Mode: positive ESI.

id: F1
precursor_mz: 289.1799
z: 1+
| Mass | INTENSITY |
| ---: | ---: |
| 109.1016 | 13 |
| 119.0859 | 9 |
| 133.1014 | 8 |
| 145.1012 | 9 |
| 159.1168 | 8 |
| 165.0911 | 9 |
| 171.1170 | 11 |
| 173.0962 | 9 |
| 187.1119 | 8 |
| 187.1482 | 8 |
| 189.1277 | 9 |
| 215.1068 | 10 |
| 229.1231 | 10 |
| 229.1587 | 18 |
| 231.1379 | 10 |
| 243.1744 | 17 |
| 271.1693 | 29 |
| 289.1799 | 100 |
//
Level 3: related to the [M+H]+ ion of 3,8,12,16-tetramethyl-7,18-dioxatricyclo[13.3.0.06,8]octadeca-2,11,15-trien-17-one, CC1=CCCC2(C)OC2CCC(C)=CC2OC(=O)C(C)=C2CC1, with -C2H4 (-28.0313 Da). 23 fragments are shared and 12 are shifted. So [M+H]+ of C18H24O3. Treat the relationship as a lead only. Retention 9.8 min.
Assigned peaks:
- 109.1016: C8H13+
- 119.0859: C9H11+
- 159.1168: C12H15+
- 165.0911: C10H13O2+
- 171.1170: C13H15+
- 189.1277: C13H17O+
- 229.1587: C16H21O+ loss of C2H4O2
- 243.1744: C17H23O+ loss of CH2O2
- 271.1693: C18H23O2+ loss of H2O
- 289.1799: precursor

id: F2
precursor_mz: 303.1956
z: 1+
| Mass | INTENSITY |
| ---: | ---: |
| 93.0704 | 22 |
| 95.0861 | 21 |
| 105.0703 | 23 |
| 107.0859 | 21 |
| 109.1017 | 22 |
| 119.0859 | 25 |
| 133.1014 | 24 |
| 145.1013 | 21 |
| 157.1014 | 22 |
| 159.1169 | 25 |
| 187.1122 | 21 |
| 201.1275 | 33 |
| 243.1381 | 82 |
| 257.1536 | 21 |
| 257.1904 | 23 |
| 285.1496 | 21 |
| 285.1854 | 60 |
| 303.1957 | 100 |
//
The ion is C19H27O3+. Retention 9.8 min.
Assigned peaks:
- 93.0704: C7H9+
- 95.0861: C7H11+
- 105.0703: C8H9+
- 107.0859: C8H11+
- 109.1017: C8H13+
- 119.0859: C9H11+
- 159.1169: C12H15+
- 187.1122: C13H15O+
- 201.1275: C14H17O+
- 243.1381: C16H19O2+ loss of C3H8O
- 257.1536: C17H21O2+ loss of C2H6O
- 257.1904: C18H25O+ loss of CH2O2
- 285.1854: C19H25O2+ loss of H2O
- 303.1957: precursor

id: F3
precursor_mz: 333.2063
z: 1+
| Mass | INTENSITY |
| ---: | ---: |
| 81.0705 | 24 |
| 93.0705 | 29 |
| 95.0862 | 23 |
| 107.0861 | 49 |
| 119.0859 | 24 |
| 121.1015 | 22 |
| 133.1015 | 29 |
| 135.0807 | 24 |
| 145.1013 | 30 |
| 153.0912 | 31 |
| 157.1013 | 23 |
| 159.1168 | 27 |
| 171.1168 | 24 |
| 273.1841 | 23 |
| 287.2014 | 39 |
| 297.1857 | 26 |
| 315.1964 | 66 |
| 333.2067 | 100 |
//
Ion C20H29O4+, likely [M+H]+ of C20H28O4; structure open. Retention 9.8 min.
Assigned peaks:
- 81.0705: C6H9+
- 93.0705: C7H9+
- 95.0862: C7H11+
- 107.0861: C8H11+
- 119.0859: C9H11+
- 121.1015: C9H13+
- 135.0807: C9H11O+
- 153.0912: C9H13O2+
- 159.1168: C12H15+
- 171.1168: C13H15+
- 287.2014: C19H27O2+ loss of CH2O2
- 297.1857: C20H25O2+ loss of 2 H2O
- 315.1964: C20H27O3+ loss of H2O
- 333.2067: precursor

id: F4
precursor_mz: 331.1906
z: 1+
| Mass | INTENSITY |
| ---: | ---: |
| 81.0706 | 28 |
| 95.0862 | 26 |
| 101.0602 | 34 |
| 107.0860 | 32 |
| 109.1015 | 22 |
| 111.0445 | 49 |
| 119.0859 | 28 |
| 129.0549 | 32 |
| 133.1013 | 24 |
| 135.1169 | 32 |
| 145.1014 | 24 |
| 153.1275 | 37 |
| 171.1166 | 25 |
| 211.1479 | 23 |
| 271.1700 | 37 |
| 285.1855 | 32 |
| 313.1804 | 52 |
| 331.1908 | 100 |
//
The ion is C20H27O4+. Retention 9.8 min.
Assigned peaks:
- 81.0706: C6H9+
- 95.0862: C7H11+
- 101.0602: C5H9O2+
- 107.0860: C8H11+
- 109.1015: C8H13+
- 111.0445: C6H7O2+
- 119.0859: C9H11+
- 129.0549: C6H9O3+
- 135.1169: C10H15+
- 153.1275: C10H17O+
- 171.1166: C13H15+
- 211.1479: C16H19+
- 271.1700: C18H23O2+ loss of C2H4O2
- 285.1855: C19H25O2+ loss of CH2O2
- 313.1804: C20H25O3+ loss of H2O
- 331.1908: precursor

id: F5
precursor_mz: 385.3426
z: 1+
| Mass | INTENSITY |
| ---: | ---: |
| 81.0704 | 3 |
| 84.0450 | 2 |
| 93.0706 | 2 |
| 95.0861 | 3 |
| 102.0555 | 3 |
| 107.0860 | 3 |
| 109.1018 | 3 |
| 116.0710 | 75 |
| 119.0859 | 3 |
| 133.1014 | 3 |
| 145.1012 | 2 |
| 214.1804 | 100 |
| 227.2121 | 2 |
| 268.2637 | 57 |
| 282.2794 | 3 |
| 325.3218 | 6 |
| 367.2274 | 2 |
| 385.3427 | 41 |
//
Ion C22H45N2O3+, likely [M+H]+ of C22H44N2O3; structure open. Class: Organonitrogen compounds. Retention 9.8 min.
Assigned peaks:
- 116.0710: C5H10NO2+
- 214.1804: C12H24NO2+
- 268.2637: C17H34NO+
- 325.3218: C20H41N2O+ loss of C2H4O2
- 385.3427: precursor

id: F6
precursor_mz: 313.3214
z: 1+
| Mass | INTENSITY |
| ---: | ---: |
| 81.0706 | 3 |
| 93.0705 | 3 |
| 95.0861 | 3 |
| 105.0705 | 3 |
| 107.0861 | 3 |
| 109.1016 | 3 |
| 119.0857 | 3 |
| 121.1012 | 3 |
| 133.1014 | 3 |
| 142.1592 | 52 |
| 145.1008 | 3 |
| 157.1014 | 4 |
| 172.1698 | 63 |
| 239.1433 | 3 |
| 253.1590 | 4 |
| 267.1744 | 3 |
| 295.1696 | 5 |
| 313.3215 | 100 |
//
Ion C19H41N2O+, likely [M+H]+ of C19H40N2O; structure open. Class: Carboxylic acids and derivatives. Retention 9.8 min.
Assigned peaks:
- 81.0706: C6H9+
- 93.0705: C7H9+
- 95.0861: C7H11+
- 105.0705: C8H9+
- 107.0861: C8H11+
- 109.1016: C8H13+
- 119.0857: C9H11+
- 121.1012: C9H13+
- 142.1592: C9H20N+
- 172.1698: C10H22NO+
- 313.3215: precursor

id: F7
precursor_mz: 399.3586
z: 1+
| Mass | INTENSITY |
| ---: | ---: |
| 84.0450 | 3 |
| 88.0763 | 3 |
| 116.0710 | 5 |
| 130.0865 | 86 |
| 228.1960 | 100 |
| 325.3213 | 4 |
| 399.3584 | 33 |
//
Ion C23H47N2O3+, likely [M+H]+ of C23H46N2O3; structure open. Class: Carboxylic acids and derivatives. Retention 9.9 min.
Assigned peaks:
- 116.0710: C5H10NO2+
- 130.0865: C6H12NO2+
- 228.1960: C13H26NO2+
- 399.3584: precursor

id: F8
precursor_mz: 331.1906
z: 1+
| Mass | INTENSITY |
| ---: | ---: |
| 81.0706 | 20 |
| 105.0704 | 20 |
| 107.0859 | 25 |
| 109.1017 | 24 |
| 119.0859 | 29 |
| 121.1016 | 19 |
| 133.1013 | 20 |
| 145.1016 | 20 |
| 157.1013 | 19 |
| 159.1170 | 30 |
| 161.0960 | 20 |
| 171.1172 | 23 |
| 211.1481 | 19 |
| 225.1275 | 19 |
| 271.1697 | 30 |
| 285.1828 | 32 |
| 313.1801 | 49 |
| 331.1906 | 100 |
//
The ion is C20H27O4+. Retention 9.9 min.
Assigned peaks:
- 81.0706: C6H9+
- 105.0704: C8H9+
- 107.0859: C8H11+
- 109.1017: C8H13+
- 119.0859: C9H11+
- 121.1016: C9H13+
- 159.1170: C12H15+
- 161.0960: C11H13O+
- 171.1172: C13H15+
- 211.1481: C16H19+
- 225.1275: C16H17O+
- 271.1697: C18H23O2+ loss of C2H4O2
- 313.1801: C20H25O3+ loss of H2O
- 331.1906: precursor

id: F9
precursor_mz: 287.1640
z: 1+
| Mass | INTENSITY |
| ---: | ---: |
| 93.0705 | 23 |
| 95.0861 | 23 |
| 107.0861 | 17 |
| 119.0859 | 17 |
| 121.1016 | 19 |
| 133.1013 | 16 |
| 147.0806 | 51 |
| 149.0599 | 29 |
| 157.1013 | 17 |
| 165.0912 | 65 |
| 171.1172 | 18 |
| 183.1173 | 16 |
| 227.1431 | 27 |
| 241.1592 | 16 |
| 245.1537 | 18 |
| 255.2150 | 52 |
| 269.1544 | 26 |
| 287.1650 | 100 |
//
The ion is C18H23O3+. Retention 10.0 min.
Assigned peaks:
- 93.0705: C7H9+
- 95.0861: C7H11+
- 107.0861: C8H11+
- 119.0859: C9H11+
- 121.1016: C9H13+
- 147.0806: C10H11O+
- 149.0599: C9H9O2+
- 165.0912: C10H13O2+
- 171.1172: C13H15+
- 183.1173: C14H15+
- 227.1431: C16H19O+ loss of C2H4O2
- 241.1592: C17H21O+ loss of CH2O2
- 245.1537: C16H21O2+ loss of C2H2O
- 269.1544: C18H21O2+ loss of H2O
- 287.1650: precursor

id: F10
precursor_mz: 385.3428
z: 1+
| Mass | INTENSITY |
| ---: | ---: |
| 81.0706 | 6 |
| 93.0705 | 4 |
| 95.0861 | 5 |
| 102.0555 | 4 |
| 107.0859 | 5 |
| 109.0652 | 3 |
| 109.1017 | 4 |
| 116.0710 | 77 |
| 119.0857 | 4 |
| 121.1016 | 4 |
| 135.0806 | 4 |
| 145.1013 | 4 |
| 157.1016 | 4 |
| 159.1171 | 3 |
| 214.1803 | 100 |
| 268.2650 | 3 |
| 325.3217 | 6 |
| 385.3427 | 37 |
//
Ion C22H45N2O3+, likely [M+H]+ of C22H44N2O3; structure open. Class: Organonitrogen compounds. Retention 10.0 min.
Assigned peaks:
- 81.0706: C6H9+
- 95.0861: C7H11+
- 107.0859: C8H11+
- 116.0710: C5H10NO2+
- 119.0857: C9H11+
- 121.1016: C9H13+
- 214.1803: C12H24NO2+
- 325.3217: C20H41N2O+ loss of C2H4O2
- 385.3427: precursor

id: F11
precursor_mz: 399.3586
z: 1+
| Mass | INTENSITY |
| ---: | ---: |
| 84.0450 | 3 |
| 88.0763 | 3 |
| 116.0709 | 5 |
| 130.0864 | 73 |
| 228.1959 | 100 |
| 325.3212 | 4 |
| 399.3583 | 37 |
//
Ion C23H47N2O3+, likely [M+H]+ of C23H46N2O3; structure open. Class: Carboxylic acids and derivatives. Retention 10.0 min.
Assigned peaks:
- 116.0709: C5H10NO2+
- 130.0864: C6H12NO2+
- 228.1959: C13H26NO2+
- 399.3583: precursor

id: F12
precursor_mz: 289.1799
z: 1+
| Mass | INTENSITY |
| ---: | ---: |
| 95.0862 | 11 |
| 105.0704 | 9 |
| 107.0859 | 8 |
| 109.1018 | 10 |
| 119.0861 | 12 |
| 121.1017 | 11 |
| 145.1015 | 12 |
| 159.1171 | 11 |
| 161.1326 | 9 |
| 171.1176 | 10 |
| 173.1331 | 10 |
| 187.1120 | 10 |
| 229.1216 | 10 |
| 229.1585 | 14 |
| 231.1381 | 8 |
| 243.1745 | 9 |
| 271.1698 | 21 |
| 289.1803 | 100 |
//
The ion is C18H25O3+. Retention 10.1 min.
Assigned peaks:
- 95.0862: C7H11+
- 105.0704: C8H9+
- 107.0859: C8H11+
- 109.1018: C8H13+
- 119.0861: C9H11+
- 121.1017: C9H13+
- 159.1171: C12H15+
- 161.1326: C12H17+
- 171.1176: C13H15+
- 173.1331: C13H17+
- 187.1120: C13H15O+
- 229.1585: C16H21O+ loss of C2H4O2
- 231.1381: C15H19O2+ loss of C3H6O
- 243.1745: C17H23O+ loss of CH2O2
- 271.1698: C18H23O2+ loss of H2O
- 289.1803: precursor

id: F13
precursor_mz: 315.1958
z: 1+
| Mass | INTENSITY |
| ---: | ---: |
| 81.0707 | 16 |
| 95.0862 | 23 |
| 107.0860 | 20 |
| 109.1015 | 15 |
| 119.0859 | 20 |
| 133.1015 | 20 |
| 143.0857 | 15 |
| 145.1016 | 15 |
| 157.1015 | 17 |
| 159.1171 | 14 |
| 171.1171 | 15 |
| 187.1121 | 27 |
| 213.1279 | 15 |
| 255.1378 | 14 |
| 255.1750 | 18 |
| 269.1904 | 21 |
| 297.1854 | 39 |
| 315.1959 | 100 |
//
The ion is C20H27O3+. Class: Prenol lipids. Retention 10.2 min.
Assigned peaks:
- 81.0707: C6H9+
- 95.0862: C7H11+
- 107.0860: C8H11+
- 109.1015: C8H13+
- 119.0859: C9H11+
- 143.0857: C11H11+
- 159.1171: C12H15+
- 171.1171: C13H15+
- 187.1121: C13H15O+
- 213.1279: C15H17O+
- 255.1750: C18H23O+ loss of C2H4O2
- 269.1904: C19H25O+ loss of CH2O2
- 297.1854: C20H25O2+ loss of H2O
- 315.1959: precursor

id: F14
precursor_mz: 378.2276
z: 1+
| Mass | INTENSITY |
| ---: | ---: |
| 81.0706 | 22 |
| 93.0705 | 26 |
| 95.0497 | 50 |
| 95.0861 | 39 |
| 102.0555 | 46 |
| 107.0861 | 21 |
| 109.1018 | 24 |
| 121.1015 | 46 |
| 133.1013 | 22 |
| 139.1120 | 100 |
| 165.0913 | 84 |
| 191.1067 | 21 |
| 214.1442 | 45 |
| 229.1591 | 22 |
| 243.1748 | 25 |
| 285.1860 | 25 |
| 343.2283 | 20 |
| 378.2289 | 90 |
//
The ion is C21H32NO5+. Retention 10.2 min.
Assigned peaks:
- 81.0706: C6H9+
- 93.0705: C7H9+
- 95.0497: C6H7O+
- 95.0861: C7H11+
- 102.0555: C4H8NO2+
- 107.0861: C8H11+
- 109.1018: C8H13+
- 121.1015: C9H13+
- 139.1120: C9H15O+
- 165.0913: C10H13O2+
- 191.1067: C12H15O2+
- 214.1442: C11H20NO3+
- 229.1591: C16H21O+
- 243.1748: C17H23O+
- 285.1860: C19H25O2+ loss of C2H7NO3
- 378.2289: precursor

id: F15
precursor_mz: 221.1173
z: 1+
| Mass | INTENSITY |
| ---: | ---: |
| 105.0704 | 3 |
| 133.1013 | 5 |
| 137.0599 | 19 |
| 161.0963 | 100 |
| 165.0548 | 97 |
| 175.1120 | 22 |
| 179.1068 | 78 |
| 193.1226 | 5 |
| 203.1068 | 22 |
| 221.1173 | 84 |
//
The ion is C13H17O3+. Retention 10.3 min.
Assigned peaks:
- 137.0599: C8H9O2+ loss of C5H8O
- 161.0963: C11H13O+ loss of C2H4O2
- 165.0548: C9H9O3+ loss of C4H8
- 175.1120: C12H15O+ loss of CH2O2
- 179.1068: C11H15O2+ loss of C2H2O
- 193.1226: C12H17O2+ loss of CO
- 203.1068: C13H15O2+ loss of H2O
- 221.1173: precursor

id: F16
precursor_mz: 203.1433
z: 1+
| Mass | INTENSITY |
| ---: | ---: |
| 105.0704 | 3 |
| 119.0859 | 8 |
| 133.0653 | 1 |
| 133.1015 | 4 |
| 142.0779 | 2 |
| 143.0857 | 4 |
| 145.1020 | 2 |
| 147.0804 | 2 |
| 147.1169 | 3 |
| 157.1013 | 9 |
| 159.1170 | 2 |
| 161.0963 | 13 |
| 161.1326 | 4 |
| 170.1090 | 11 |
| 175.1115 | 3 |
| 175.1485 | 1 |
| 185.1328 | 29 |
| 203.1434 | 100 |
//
The ion is C14H19O+. Retention 10.4 min.
Assigned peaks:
- 105.0704: C8H9+ loss of C6H10O
- 119.0859: C9H11+ loss of C5H8O
- 133.0653: C9H9O+ loss of C5H10
- 143.0857: C11H11+ loss of C3H8O
- 147.0804: C10H11O+ loss of C4H8
- 147.1169: C11H15+ loss of C3H4O
- 159.1170: C12H15+ loss of C2H4O
- 161.0963: C11H13O+ loss of C3H6
- 161.1326: C12H17+ loss of C2H2O
- 170.1090: C13H14+•
- 175.1115: C12H15O+ loss of C2H4
- 175.1485: C13H19+ loss of CO
- 185.1328: C14H17+ loss of H2O
- 203.1434: precursor

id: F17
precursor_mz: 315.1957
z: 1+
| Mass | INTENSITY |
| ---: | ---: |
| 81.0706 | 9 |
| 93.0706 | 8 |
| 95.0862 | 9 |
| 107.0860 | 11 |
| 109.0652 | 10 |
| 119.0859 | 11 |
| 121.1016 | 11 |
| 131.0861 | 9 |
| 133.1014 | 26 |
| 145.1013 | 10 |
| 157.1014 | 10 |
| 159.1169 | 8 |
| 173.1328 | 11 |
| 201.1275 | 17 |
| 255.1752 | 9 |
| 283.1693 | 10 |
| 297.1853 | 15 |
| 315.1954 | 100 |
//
The ion is C20H27O3+. Retention 10.4 min.
Assigned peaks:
- 81.0706: C6H9+
- 93.0706: C7H9+
- 95.0862: C7H11+
- 107.0860: C8H11+
- 109.0652: C7H9O+
- 119.0859: C9H11+
- 121.1016: C9H13+
- 131.0861: C10H11+
- 159.1169: C12H15+
- 173.1328: C13H17+
- 201.1275: C14H17O+
- 255.1752: C18H23O+ loss of C2H4O2
- 283.1693: C19H23O2+ loss of CH4O
- 297.1853: C20H25O2+ loss of H2O
- 315.1954: precursor

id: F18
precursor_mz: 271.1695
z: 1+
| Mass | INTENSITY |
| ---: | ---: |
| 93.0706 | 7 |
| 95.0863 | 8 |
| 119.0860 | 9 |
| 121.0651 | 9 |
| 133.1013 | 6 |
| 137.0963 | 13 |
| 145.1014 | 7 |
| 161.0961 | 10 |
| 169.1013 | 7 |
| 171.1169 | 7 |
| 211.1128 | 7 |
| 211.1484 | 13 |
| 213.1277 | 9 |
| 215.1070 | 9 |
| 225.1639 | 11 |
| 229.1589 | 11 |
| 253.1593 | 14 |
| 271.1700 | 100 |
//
The ion is C18H23O2+. Retention 10.4 min.
Assigned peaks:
- 93.0706: C7H9+
- 95.0863: C7H11+
- 119.0860: C9H11+
- 121.0651: C8H9O+
- 137.0963: C9H13O+
- 161.0961: C11H13O+
- 169.1013: C13H13+
- 171.1169: C13H15+
- 211.1128: C15H15O+ loss of C3H8O
- 211.1484: C16H19+ loss of C2H4O2
- 213.1277: C15H17O+ loss of C3H6O
- 215.1070: C14H15O2+ loss of C4H8
- 225.1639: C17H21+ loss of CH2O2
- 229.1589: C16H21O+ loss of C2H2O
- 253.1593: C18H21O+ loss of H2O
- 271.1700: precursor

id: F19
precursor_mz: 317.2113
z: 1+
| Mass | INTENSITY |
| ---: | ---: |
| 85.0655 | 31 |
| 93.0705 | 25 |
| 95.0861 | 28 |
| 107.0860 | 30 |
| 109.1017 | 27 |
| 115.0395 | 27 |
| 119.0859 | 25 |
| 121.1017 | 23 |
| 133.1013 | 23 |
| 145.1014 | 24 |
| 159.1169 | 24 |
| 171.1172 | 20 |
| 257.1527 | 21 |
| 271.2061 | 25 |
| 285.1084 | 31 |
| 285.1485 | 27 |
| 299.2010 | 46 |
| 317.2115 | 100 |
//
The ion is C20H29O3+. Retention 10.4 min.
Assigned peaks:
- 85.0655: C5H9O+
- 93.0705: C7H9+
- 95.0861: C7H11+
- 107.0860: C8H11+
- 109.1017: C8H13+
- 115.0395: C5H7O3+
- 119.0859: C9H11+
- 121.1017: C9H13+
- 159.1169: C12H15+
- 171.1172: C13H15+
- 271.2061: C19H27O+ loss of CH2O2
- 299.2010: C20H27O2+ loss of H2O
- 317.2115: precursor

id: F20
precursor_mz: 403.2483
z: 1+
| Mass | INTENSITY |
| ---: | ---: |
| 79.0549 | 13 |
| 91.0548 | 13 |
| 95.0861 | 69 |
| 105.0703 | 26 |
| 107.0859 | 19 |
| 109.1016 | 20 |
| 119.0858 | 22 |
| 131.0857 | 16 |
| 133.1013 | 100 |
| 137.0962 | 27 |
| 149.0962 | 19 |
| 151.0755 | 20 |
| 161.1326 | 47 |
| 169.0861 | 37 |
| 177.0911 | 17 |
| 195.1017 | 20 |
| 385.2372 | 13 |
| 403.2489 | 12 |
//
The ion is C24H35O5+. Retention 10.5 min.
Assigned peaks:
- 79.0549: C6H7+
- 91.0548: C7H7+
- 95.0861: C7H11+
- 105.0703: C8H9+
- 107.0859: C8H11+
- 109.1016: C8H13+
- 119.0858: C9H11+
- 131.0857: C10H11+
- 137.0962: C9H13O+
- 149.0962: C10H13O+
- 151.0755: C9H11O2+
- 161.1326: C12H17+
- 169.0861: C9H13O3+
- 177.0911: C11H13O2+
- 195.1017: C11H15O3+
- 385.2372: C24H33O4+ loss of H2O
- 403.2489: precursor

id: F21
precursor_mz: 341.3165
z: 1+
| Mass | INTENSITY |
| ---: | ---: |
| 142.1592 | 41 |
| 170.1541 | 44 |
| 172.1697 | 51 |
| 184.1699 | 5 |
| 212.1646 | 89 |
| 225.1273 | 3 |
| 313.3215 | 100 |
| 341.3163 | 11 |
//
Ion C20H41N2O2+, likely [M+H]+ of C20H40N2O2; structure open. Retention 10.5 min.
Assigned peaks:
- 142.1592: C9H20N+
- 170.1541: C10H20NO+
- 172.1697: C10H22NO+
- 184.1699: C11H22NO+
- 212.1646: C12H22NO2+
- 313.3215: C19H41N2O+ loss of CO
- 341.3163: precursor

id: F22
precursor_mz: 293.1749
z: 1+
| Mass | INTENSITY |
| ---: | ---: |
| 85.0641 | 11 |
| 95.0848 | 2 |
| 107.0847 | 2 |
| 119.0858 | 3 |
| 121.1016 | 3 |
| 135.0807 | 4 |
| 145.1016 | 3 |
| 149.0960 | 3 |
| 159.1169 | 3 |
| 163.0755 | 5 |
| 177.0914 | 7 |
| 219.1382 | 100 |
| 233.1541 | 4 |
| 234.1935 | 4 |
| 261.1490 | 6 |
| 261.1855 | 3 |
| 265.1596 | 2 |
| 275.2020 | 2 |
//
The ion is C17H25O4+. Retention 10.5 min.
Assigned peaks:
- 85.0641: C5H9O+
- 135.0807: C9H11O+
- 163.0755: C10H11O2+
- 177.0914: C11H13O2+
- 219.1382: C14H19O2+ loss of C3H6O2
- 233.1541: C15H21O2+ loss of C2H4O2
- 261.1490: C16H21O3+ loss of CH4O

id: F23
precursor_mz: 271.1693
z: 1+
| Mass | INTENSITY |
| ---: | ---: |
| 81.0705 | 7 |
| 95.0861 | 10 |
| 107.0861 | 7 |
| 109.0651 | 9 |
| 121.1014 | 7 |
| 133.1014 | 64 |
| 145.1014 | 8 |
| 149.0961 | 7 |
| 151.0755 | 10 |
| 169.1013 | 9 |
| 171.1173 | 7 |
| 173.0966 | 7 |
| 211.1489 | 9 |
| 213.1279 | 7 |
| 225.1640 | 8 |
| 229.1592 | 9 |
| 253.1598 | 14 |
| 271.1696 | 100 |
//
The ion is C18H23O2+. Retention 10.6 min.
Assigned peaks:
- 81.0705: C6H9+
- 95.0861: C7H11+
- 107.0861: C8H11+
- 109.0651: C7H9O+
- 121.1014: C9H13+
- 149.0961: C10H13O+
- 151.0755: C9H11O2+
- 169.1013: C13H13+
- 171.1173: C13H15+
- 211.1489: C16H19+ loss of C2H4O2
- 213.1279: C15H17O+ loss of C3H6O
- 225.1640: C17H21+ loss of CH2O2
- 229.1592: C16H21O+ loss of C2H2O
- 253.1598: C18H21O+ loss of H2O
- 271.1696: precursor

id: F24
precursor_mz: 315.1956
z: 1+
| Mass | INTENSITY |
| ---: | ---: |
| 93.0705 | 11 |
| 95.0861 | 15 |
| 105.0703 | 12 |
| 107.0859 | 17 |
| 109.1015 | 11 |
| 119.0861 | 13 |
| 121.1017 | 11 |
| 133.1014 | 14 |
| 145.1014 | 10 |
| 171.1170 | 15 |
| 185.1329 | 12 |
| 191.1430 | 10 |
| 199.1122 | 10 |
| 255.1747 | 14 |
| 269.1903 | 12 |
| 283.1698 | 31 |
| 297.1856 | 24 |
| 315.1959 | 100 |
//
The ion is C20H27O3+. Retention 10.6 min.
Ranked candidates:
- 4-Oxoretinoic acid, CC(C=CC1=C(C)C(=O)CCC1(C)C)=CC=CC(C)=CC(=O)O as [M+H]+ 30%
- dihydroxyretinoate, CC(C=CC1=C(C)C(O)CCC1(C)CO)=CC=CC(C)=CC(=O)O as [M+H-H2O]+ 11%
- COC12CCC3(C)C(CCC4C5(C)CCCC43OC5=O)(C1)C(=O)C2 as [M+H-H2O]+ 5%
- none of these 54%
Assigned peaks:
- 93.0705: C7H9+
- 95.0861: C7H11+
- 105.0703: C8H9+
- 107.0859: C8H11+
- 109.1015: C8H13+
- 119.0861: C9H11+
- 121.1017: C9H13+
- 171.1170: C13H15+
- 185.1329: C14H17+
- 191.1430: C13H19O+
- 199.1122: C14H15O+
- 255.1747: C18H23O+ loss of C2H4O2
- 269.1903: C19H25O+ loss of CH2O2
- 283.1698: C19H23O2+ loss of CH4O
- 297.1856: C20H25O2+ loss of H2O
- 315.1959: precursor

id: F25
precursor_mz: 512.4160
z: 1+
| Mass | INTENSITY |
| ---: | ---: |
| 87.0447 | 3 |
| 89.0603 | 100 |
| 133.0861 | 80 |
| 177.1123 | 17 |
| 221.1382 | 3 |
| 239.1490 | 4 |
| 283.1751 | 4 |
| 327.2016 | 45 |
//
Ion C26H58NO8+, likely [M+NH4]+ of C26H54O8; structure open. Class: Organooxygen compounds. Retention 10.6 min.
Ranked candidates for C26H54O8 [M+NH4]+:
- Dodecylheptaglycol, CCCCCCCCCCCCOCCOCCOCCOCCOCCOCCOCCO 30%
- CCCCCCCCCCC(C)OCCOCCOCCOCCOCCOCCOCCO (in silico) 5%
- none of these 65%
Assigned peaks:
- 89.0603: C4H9O2+
- 177.1123: C8H17O4+
- 327.2016: C14H31O8+

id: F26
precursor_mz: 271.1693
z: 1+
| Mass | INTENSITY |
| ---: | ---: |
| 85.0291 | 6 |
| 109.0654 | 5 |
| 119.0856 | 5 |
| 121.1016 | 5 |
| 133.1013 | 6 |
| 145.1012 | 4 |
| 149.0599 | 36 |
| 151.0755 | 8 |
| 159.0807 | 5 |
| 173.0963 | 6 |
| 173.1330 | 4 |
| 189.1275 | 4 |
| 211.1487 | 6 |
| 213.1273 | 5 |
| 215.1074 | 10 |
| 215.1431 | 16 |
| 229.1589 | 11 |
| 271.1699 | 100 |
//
The ion is C18H23O2+. Retention 10.7 min.
Assigned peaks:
- 85.0291: C4H5O2+
- 109.0654: C7H9O+
- 119.0856: C9H11+
- 121.1016: C9H13+
- 149.0599: C9H9O2+
- 151.0755: C9H11O2+
- 159.0807: C11H11O+
- 173.1330: C13H17+ loss of C5H6O2
- 189.1275: C13H17O+ loss of C5H6O
- 211.1487: C16H19+ loss of C2H4O2
- 213.1273: C15H17O+ loss of C3H6O
- 215.1074: C14H15O2+ loss of C4H8
- 215.1431: C15H19O+ loss of C3H4O
- 229.1589: C16H21O+ loss of C2H2O
- 271.1699: precursor

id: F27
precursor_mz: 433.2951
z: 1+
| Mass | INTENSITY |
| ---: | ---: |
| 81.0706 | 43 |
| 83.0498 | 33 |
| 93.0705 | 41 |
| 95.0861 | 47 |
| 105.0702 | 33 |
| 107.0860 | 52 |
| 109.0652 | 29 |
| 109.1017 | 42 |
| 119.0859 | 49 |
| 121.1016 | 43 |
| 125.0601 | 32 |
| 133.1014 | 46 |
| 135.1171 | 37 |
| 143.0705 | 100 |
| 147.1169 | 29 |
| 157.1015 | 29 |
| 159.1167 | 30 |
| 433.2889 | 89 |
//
Unknown. Retention 10.8 min.

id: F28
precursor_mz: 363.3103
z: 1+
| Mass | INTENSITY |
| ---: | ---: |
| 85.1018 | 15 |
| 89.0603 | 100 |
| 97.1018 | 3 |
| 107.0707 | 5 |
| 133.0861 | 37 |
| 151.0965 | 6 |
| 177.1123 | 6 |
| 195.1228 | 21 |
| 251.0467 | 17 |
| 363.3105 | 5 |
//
The ion is C20H43O5+. Class: Organooxygen compounds. Retention 10.9 min.
Assigned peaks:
- 85.1018: C6H13+
- 107.0707: C4H11O3+
- 151.0965: C6H15O4+
- 195.1228: C8H19O5+
- 363.3105: precursor

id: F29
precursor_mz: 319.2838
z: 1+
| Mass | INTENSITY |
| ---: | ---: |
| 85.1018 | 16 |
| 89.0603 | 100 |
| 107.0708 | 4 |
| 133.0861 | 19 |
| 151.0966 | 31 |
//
Triethylene Glycol Monododecyl Ether, C18H38O4, [M+H]+, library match (level 2). SMILES CCCCCCCCCCCCOCCOCCOCCO Chain, branch and double-bond positions are not determined. Retention 10.9 min.
Assigned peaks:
- 85.1018: C6H13+
- 107.0708: C4H11O3+
- 151.0966: C6H15O4+

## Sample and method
Source given for the study: environmental samples
Acquired on: Q Exactive
Preparation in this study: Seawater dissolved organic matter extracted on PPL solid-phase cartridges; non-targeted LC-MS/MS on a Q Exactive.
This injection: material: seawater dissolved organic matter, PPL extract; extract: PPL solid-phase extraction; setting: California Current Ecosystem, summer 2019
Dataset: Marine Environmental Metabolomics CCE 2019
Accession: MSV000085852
